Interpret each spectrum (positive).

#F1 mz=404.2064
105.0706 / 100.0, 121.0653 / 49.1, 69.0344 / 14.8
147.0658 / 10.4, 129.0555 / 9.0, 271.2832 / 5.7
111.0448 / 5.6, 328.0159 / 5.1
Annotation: C22H30NO6+; most likely C22H26O6 as [M+NH4]+. No structure assigned. Confidence 0.97. Retention time: 766 s.
Peak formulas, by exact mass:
m/z 69.0344 C4H5O+
m/z 105.0706 C8H9+
m/z 111.0448 C6H7O2+
m/z 121.0653 C8H9O+
m/z 129.0555 C6H9O3+
m/z 147.0658 C6H11O4+
Ranked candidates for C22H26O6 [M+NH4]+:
47% Cc1ccc(C2OC3COC(c4ccc(C)cc4)OC3C(C(O)CO)O2)cc1
9% Cc1ccc(C2OCC(C(O)C(O)C3COC(c4ccc(C)cc4)O3)O2)cc1
4% Cc1ccccc1C1OC2COC(c3ccccc3C)OC2C(C(O)CO)O1
3% Cc1ccc(C2OCC(C3OC(c4ccc(C)cc4)OC3C(O)CO)O2)cc1
37% other

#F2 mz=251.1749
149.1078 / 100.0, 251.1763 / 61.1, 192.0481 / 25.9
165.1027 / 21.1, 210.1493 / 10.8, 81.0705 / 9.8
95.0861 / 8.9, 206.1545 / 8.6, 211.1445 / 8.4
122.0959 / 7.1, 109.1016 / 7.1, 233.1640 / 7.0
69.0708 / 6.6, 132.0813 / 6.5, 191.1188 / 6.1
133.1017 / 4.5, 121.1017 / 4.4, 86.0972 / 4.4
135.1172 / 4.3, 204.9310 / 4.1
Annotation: Ion formula C14H23N2O2+; adduct and structure open. Confidence 0.92. Retention time: 766 s.
Peak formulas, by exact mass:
m/z 69.0708 C5H9+
m/z 81.0705 C6H9+
m/z 86.0972 C5H12N+
m/z 95.0861 C7H11+
m/z 109.1016 C8H13+
m/z 121.1017 C9H13+
m/z 132.0813 C9H10N+
m/z 133.1017 C10H13+
m/z 135.1172 C10H15+
m/z 149.1078 C9H13N2+
m/z 165.1027 C9H13N2O+
m/z 191.1188 C11H15N2O+
m/z 206.1545 C13H20NO+
m/z 210.1493 C12H20NO2+
m/z 211.1445 C11H19N2O2+
m/z 251.1763 precursor

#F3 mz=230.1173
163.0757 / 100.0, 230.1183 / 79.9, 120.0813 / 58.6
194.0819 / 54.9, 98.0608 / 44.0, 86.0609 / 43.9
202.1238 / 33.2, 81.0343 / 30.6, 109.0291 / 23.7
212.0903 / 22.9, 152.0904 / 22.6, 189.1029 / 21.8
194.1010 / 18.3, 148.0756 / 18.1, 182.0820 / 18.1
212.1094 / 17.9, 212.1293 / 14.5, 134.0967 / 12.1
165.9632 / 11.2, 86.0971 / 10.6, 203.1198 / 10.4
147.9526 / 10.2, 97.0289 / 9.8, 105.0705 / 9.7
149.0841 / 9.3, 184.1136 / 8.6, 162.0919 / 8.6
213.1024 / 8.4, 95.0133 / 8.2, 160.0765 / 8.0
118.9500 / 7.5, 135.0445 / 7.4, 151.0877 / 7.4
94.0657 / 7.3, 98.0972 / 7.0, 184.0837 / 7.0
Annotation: Ion formula C14H16NO2+; adduct and structure open. Confidence 0.99. Retention time: 767 s.
Peak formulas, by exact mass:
m/z 81.0343 C5H5O+
m/z 86.0609 C4H8NO+
m/z 94.0657 C6H8N+
m/z 95.0133 C5H3O2+
m/z 97.0289 C5H5O2+
m/z 98.0608 C5H8NO+
m/z 98.0972 C6H12N+
m/z 105.0705 C8H9+
m/z 109.0291 C6H5O2+
m/z 120.0813 C8H10N+
m/z 134.0967 C9H12N+
m/z 135.0445 C8H7O2+
m/z 148.0756 C9H10NO+
m/z 160.0765 C10H10NO+
m/z 162.0919 C10H12NO+
m/z 163.0757 C10H11O2+
m/z 184.1136 C13H14N+
m/z 202.1238 C13H16NO+
m/z 230.1183 precursor

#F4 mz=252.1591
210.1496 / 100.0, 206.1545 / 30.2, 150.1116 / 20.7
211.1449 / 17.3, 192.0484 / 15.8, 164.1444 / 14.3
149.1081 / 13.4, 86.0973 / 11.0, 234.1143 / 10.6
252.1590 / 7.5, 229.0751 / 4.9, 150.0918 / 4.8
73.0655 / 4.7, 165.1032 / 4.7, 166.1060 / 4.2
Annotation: C14H22NO3+; most likely C14H21NO3 as [M+H]+. No structure assigned. Likely class: Carboxylic acids and derivatives. Confidence 0.91. Retention time: 767 s.
Peak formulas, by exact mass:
m/z 73.0655 C4H9O+
m/z 86.0973 C5H12N+
m/z 150.0918 C9H12NO+
m/z 164.1444 C11H18N+
m/z 206.1545 C13H20NO+
m/z 210.1496 C12H20NO2+
m/z 252.1590 precursor

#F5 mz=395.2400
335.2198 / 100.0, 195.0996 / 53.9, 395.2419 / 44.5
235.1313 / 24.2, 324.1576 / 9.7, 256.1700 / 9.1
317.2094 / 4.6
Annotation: C20H36NaO6+; most likely C20H36O6 as [M+Na]+. No structure assigned. Confidence 0.99. Retention time: 768 s.
Peak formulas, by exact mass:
m/z 195.0996 C9H16NaO3+
m/z 235.1313 C12H20NaO3+
m/z 317.2094 C18H30NaO3+
m/z 335.2198 C18H32NaO4+
m/z 395.2419 precursor
Ranked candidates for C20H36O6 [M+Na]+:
7% CCCCCC(O)C(C=CC(O)CCCCCCCC(=O)O)OC(C)=O (in silico)
3% CCCCCC(OC(C)=O)C(O)C=CC(O)CCCCCCCC(=O)O (in silico)
90% other

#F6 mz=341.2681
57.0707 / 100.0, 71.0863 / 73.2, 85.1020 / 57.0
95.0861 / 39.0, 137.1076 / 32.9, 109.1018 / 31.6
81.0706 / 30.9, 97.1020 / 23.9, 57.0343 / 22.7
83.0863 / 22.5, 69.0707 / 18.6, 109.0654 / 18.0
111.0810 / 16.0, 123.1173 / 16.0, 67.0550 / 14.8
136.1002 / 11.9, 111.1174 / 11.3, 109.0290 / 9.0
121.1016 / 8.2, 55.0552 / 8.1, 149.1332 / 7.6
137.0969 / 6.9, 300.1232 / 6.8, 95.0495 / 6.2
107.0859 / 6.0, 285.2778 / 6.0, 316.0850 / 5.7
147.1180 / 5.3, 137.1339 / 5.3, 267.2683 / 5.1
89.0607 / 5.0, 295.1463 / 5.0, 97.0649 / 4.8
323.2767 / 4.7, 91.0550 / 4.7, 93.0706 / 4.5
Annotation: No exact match. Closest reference: MG 14:0 ([M+H-H2O]+ 285.2424), shifted by +56.0262 (+C3H4O). Ion formula C20H37O4+. The scaffold is a hypothesis. Retention time: 768 s.
Peak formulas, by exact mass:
m/z 55.0552 C4H7+
m/z 57.0343 C3H5O+
m/z 57.0707 C4H9+
m/z 67.0550 C5H7+
m/z 69.0707 C5H9+
m/z 71.0863 C5H11+
m/z 81.0706 C6H9+
m/z 83.0863 C6H11+
m/z 85.1020 C6H13+
m/z 93.0706 C7H9+
m/z 95.0861 C7H11+
m/z 97.0649 C6H9O+
m/z 97.1020 C7H13+
m/z 109.0290 C6H5O2+
m/z 109.1018 C8H13+
m/z 111.0810 C7H11O+
m/z 111.1174 C8H15+
m/z 121.1016 C9H13+
m/z 123.1173 C9H15+
m/z 137.0969 C9H13O+
m/z 137.1339 C10H17+

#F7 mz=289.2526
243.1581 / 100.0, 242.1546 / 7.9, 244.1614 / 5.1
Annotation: No annotation. Retention time: 770 s.

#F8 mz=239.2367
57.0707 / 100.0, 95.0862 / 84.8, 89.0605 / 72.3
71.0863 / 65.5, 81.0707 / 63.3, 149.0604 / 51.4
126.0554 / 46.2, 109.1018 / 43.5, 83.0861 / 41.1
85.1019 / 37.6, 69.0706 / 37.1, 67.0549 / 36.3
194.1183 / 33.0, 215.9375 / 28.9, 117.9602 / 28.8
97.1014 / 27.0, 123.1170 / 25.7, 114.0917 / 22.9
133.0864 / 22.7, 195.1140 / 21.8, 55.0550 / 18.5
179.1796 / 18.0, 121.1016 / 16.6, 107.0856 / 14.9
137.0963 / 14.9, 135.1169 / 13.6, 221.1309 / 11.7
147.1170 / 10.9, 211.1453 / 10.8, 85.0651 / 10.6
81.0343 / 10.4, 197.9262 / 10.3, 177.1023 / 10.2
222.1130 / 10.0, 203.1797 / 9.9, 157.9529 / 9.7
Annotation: Ion formula C16H31O+; adduct and structure open. Likely class: Fatty Acyls. Confidence 1.00. Retention time: 771 s.
Peak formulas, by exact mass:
m/z 55.0550 C4H7+
m/z 57.0707 C4H9+
m/z 67.0549 C5H7+
m/z 69.0706 C5H9+
m/z 71.0863 C5H11+
m/z 81.0707 C6H9+
m/z 83.0861 C6H11+
m/z 85.0651 C5H9O+
m/z 85.1019 C6H13+
m/z 95.0862 C7H11+
m/z 97.1014 C7H13+
m/z 107.0856 C8H11+
m/z 109.1018 C8H13+
m/z 121.1016 C9H13+
m/z 123.1170 C9H15+
m/z 179.1796 C13H23+

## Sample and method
Source given for the study: cereal vinegar sediment (food)
Acquired on: Q Exactive HF-X
Preparation in this study: 100 mg sediment extracted with 80% methanol containing 2-chlorophenylalanine, bead grinding, ultrasonication, centrifugation, 0.22 um filtration. Vanquish UHPLC, HSS T3 column, Q Exactive HF-X, positive mode, DDA HCD.
Material: cereal vinegar sediment
Extract: 80% methanol
Method: positive mode, HSS T3, Q Exactive HF-X
Study: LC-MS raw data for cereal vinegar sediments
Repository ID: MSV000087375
